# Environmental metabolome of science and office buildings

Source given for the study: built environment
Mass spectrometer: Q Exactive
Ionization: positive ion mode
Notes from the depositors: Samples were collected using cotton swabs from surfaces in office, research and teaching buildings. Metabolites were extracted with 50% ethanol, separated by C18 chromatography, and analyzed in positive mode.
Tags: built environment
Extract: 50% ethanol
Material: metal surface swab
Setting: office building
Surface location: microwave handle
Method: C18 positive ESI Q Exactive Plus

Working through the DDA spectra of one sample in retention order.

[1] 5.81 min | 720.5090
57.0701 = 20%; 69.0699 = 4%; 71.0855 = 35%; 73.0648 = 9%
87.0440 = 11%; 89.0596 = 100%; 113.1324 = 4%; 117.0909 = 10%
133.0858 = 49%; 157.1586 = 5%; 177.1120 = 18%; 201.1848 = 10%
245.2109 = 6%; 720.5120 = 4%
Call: C34H74NO14+; most likely C34H70O14 as [M+NH4]+. No structure assigned. Class: Organooxygen compounds. Confidence 0.93.
Structure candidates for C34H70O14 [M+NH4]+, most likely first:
  CCCCCCCCOCCOCCOCCOCCOCCOCCOCCOCCOCCOCCOCCOCCOCCO, p=43%
  something else, p=57%
Fragment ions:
  720.5120 C34H74NO14+ (precursor)
  245.2109 C14H29O3+
  201.1848 C12H25O2+
  177.1120 C8H17O4+
  157.1586 C10H21O+
  133.0858 C6H13O3+
  117.0909 C6H13O2+
  89.0596 C4H9O2+
  87.0440 C4H7O2+
  73.0648 C4H9O+
  71.0855 C5H11+
  57.0701 C4H9+

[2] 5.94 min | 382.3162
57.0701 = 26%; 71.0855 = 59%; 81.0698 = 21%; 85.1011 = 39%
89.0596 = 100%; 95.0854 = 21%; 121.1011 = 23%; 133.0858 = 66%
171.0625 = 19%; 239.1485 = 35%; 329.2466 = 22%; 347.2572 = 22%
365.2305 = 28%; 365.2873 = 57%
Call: C19H44NO6+; most likely C19H40O6 as [M+NH4]+. No structure assigned. Class: Organooxygen compounds. Confidence 0.94.
Structure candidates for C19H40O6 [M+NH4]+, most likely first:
  3,6,9,12,15-Pentaoxatetracosan-1-ol, CCCCCCCCCOCCOCCOCCOCCOCCO, p=31%
  CC(C)CCCCCCOCCOCCOCCOCCOCCO, p=6%
  CCC(C)CCCCCOCCOCCOCCOCCOCCO, p=5%
  something else, p=58%
Fragment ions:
  239.1485 C10H23O6+
  133.0858 C6H13O3+
  121.1011 C9H13+
  95.0854 C7H11+
  89.0596 C4H9O2+
  85.1011 C6H13+
  81.0698 C6H9+
  71.0855 C5H11+
  57.0701 C4H9+

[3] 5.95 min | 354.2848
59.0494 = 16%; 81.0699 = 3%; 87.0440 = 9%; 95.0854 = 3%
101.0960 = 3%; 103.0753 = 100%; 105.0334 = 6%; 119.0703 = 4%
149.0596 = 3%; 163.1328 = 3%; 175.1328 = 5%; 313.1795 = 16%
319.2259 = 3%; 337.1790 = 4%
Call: C17H40NO6+; most likely C17H36O6 as [M+NH4]+. No structure assigned. Class: Organooxygen compounds. Confidence 0.90.
Structure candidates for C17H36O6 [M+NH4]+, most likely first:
  CCCCOCCOCCOCOCCOCCOCCCC, p=42%
  something else, p=58%
Fragment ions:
  175.1328 C9H19O3+
  105.0334 C7H5O+
  103.0753 C5H11O2+
  87.0440 C4H7O2+
  59.0494 C3H7O+

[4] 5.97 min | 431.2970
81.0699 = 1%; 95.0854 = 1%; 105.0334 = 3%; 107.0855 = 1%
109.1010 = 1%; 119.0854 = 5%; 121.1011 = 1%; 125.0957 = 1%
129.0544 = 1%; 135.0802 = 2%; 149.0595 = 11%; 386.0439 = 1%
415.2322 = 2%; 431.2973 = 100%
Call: C21H44NaO7+; most likely C21H44O7 as [M+Na]+. No structure assigned. Class: Organooxygen compounds. This ion alone may not settle the call. Confidence 0.92.
Fragment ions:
  431.2973 C21H44NaO7+ (precursor)
  149.0595 C9H9O2+
  135.0802 C9H11O+
  129.0544 C6H9O3+
  125.0957 C8H13O+
  121.1011 C9H13+
  119.0854 C9H11+
  109.1010 C8H13+
  107.0855 C8H11+
  105.0334 C7H5O+
  95.0854 C7H11+
  81.0699 C6H9+

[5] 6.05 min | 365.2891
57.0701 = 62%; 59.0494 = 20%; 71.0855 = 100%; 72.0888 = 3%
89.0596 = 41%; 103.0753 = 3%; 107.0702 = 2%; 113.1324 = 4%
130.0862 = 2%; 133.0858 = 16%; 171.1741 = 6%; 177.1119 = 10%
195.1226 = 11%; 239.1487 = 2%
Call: C19H41O6+; most likely C19H40O6 as [M+H]+. No structure assigned. Class: Organooxygen compounds. Confidence 0.95.
Structure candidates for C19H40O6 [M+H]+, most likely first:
  3,6,9,12,15-Pentaoxatetracosan-1-ol, CCCCCCCCCOCCOCCOCCOCCOCCO, p=30%
  CC(C)CCCCCCOCCOCCOCCOCCOCCO, p=12%
  CCCCCC(C)CCOCCOCCOCCOCCOCCO, p=4%
  CCC(C)CCCCCOCCOCCOCCOCCOCCO, p=4%
  something else, p=50%
Fragment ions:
  195.1226 C8H19O5+
  177.1119 C8H17O4+
  171.1741 C11H23O+
  133.0858 C6H13O3+
  113.1324 C8H17+
  89.0596 C4H9O2+
  71.0855 C5H11+
  59.0494 C3H7O+
  57.0701 C4H9+

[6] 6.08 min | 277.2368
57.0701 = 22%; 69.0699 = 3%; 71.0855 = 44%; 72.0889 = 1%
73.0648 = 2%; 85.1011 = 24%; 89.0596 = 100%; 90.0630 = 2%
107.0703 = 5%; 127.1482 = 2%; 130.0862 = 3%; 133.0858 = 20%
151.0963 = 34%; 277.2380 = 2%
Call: Composition C15H33O4+; not identified further. Class: Organooxygen compounds. Confidence 1.00.
Fragment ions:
  277.2380 C15H33O4+ (precursor)
  151.0963 C6H15O4+
  107.0703 C4H11O3+
  85.1011 C6H13+
  71.0855 C5H11+
  57.0701 C4H9+

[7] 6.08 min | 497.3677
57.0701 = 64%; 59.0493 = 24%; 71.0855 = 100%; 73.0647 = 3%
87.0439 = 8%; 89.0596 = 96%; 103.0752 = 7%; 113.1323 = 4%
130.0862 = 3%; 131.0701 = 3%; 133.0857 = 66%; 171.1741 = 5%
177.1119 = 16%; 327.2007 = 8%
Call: C25H53O9+; most likely C25H52O9 as [M+H]+. No structure assigned. Class: Organooxygen compounds. Confidence 0.96.
Structure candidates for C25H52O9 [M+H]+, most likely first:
  CCCCCCCCCOCCOCCOCCOCCOCCOCCOCCOCCO, p=43%
  CC(C)CCCCCCOCCOCCOCCOCCOCCOCCOCCOCCO (in silico), p=3%
  something else, p=54%
Fragment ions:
  327.2007 C14H31O8+
  177.1119 C8H17O4+
  171.1741 C11H23O+
  133.0857 C6H13O3+
  103.0752 C5H11O2+
  89.0596 C4H9O2+
  87.0439 C4H7O2+
  71.0855 C5H11+
  59.0493 C3H7O+
  57.0701 C4H9+

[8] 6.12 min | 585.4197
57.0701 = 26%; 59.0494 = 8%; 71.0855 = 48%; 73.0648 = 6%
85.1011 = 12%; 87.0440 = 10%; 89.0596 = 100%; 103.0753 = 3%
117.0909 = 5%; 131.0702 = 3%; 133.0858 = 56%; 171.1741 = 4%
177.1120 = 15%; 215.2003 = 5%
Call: Composition C29H61O11+; not identified further. Class: Organooxygen compounds. Confidence 0.99.
Fragment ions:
  215.2003 C13H27O2+
  177.1120 C8H17O4+
  171.1741 C11H23O+
  133.0858 C6H13O3+
  117.0909 C6H13O2+
  89.0596 C4H9O2+
  87.0440 C4H7O2+
  85.1011 C6H13+
  73.0648 C4H9O+
  71.0855 C5H11+
  59.0494 C3H7O+
  57.0701 C4H9+

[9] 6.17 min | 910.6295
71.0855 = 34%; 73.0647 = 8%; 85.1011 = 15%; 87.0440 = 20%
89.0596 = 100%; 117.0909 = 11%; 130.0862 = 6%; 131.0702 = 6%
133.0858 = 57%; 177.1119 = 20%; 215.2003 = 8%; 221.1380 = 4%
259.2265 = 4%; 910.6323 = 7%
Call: C43H92NO18+; most likely C43H88O18 as [M+NH4]+. No structure assigned. Class: Organooxygen compounds. Confidence 0.93.
Structure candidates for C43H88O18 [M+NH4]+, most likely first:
  CCCCCCCCCOCCOCCOCCOCCOCCOCCOCCOCCOCCOCCOCCOCCOCCOCCOCCOCCOCCO, p=34%
  something else, p=66%
Fragment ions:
  910.6323 C43H92NO18+ (precursor)
  221.1380 C10H21O5+
  215.2003 C13H27O2+
  177.1119 C8H17O4+
  133.0858 C6H13O3+
  131.0702 C6H11O3+
  117.0909 C6H13O2+
  89.0596 C4H9O2+
  87.0440 C4H7O2+
  85.1011 C6H13+
  73.0647 C4H9O+
  71.0855 C5H11+

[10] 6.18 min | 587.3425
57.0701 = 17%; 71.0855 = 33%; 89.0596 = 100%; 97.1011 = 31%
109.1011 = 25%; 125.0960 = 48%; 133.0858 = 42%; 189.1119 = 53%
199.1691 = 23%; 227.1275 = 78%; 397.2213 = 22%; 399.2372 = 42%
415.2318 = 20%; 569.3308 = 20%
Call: Composition C30H51O11+; not identified further. This ion alone may not settle the call. Confidence 0.94.
Fragment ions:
  569.3308 C30H49O10+ (loss of H2O)
  415.2318 C21H35O8+
  399.2372 C21H35O7+
  397.2213 C21H33O7+
  227.1275 C12H19O4+
  199.1691 C12H23O2+
  189.1119 C9H17O4+
  133.0858 C6H13O3+
  125.0960 C8H13O+
  109.1011 C8H13+
  97.1011 C7H13+
  89.0596 C4H9O2+
  71.0855 C5H11+
  57.0701 C4H9+

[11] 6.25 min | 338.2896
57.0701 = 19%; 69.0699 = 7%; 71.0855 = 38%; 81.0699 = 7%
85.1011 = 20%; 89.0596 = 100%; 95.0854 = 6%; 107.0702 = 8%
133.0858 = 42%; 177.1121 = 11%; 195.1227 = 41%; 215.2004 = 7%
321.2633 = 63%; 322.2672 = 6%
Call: C17H40NO5+; most likely C17H36O5 as [M+NH4]+. No structure assigned. Class: Organooxygen compounds. Confidence 0.97.
Structure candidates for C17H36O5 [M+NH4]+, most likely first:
  2-[2-[2-(2-nonoxyethoxy)ethoxy]ethoxy]ethanol, CCCCCCCCCOCCOCCOCCOCCO, p=29%
  2-[2-[2-[2-(7-methyloctoxy)ethoxy]ethoxy]ethoxy]ethanol, CC(C)CCCCCCOCCOCCOCCOCCO, p=18%
  2-[2-[2-[2-(6-methyloctoxy)ethoxy]ethoxy]ethoxy]ethanol, CCC(C)CCCCCOCCOCCOCCOCCO, p=9%
  something else, p=44%
Fragment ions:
  321.2633 C17H37O5+ (loss of NH3)
  195.1227 C8H19O5+
  107.0702 C4H11O3+
  95.0854 C7H11+
  85.1011 C6H13+
  81.0699 C6H9+
  71.0855 C5H11+
  69.0699 C5H9+
  57.0701 C4H9+

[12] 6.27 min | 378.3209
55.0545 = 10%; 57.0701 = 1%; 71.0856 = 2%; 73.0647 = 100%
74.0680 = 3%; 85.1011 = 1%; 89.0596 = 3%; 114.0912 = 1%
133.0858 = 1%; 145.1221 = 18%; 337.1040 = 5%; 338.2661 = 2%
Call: Ion formula probably C20H44NO5+. Confidence 0.77.
Fragment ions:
  145.1221 C8H17O2+
  73.0647 C4H9O+
  55.0545 C4H7+
